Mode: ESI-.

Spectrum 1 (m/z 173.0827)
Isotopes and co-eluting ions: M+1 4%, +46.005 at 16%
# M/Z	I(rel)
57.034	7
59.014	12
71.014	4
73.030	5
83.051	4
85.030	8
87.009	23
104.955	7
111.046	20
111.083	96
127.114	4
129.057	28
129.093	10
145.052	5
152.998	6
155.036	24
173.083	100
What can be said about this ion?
Ion formula C8H13O4-; adduct and structure open. RT 31.9 min. Collision energy 30.

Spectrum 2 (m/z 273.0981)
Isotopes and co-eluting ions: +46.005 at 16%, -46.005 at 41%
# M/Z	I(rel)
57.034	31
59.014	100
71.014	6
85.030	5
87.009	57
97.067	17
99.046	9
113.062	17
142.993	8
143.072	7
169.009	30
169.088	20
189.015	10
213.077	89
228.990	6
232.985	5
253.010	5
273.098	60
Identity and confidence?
Fragment formulas: 213.077 C10H13O5-, 169.088 C9H13O3-, 113.062 C6H9O2-, 87.009 C3H3O3-, 59.014 C2H3O2-, 57.034 C3H5O-. Ion formula C12H17O7-; adduct and structure open. RT 32.0 min. Collision energy 30.

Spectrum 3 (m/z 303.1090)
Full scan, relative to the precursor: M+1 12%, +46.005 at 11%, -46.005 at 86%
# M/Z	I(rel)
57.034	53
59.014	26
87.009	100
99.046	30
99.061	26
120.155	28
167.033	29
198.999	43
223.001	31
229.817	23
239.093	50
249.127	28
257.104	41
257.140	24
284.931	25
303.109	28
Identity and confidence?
Fragments: 257.104 C12H17O6-, 239.093 C12H15O5-, 87.009 C3H3O3-, 57.034 C3H5O-. Ion formula C13H19O8-; adduct and structure open. RT 32.1 min. Collision energy 30.

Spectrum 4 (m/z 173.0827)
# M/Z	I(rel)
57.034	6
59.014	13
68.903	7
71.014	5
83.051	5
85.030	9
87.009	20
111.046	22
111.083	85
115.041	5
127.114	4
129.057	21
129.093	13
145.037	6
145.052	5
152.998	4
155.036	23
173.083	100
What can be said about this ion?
Ion formula C8H13O4-; adduct and structure open. RT 32.5 min. Collision energy 30.

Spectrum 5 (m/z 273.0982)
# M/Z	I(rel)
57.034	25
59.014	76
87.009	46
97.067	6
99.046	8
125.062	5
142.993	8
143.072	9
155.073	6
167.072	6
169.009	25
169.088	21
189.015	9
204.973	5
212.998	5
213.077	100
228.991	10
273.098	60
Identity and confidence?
Ion formula C12H17O7-; adduct and structure open. RT 32.6 min. Collision energy 30.

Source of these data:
Sample origin: Homo sapiens
Acquired on: Thermo Q Exactive Orbitrap
Preparation in this study: Cells scraped, lipids extracted with methanol/MTBE/water, upper phase dried; reversed-phase C18 LC on Thermo Q Exactive Orbitrap with positive/negative polarity switching.
Material: pancreatic cancer cells
Extract: methanol/MTBE/water lipid extraction (upper MTBE phase)
Strain: MiaPaCa-2
Run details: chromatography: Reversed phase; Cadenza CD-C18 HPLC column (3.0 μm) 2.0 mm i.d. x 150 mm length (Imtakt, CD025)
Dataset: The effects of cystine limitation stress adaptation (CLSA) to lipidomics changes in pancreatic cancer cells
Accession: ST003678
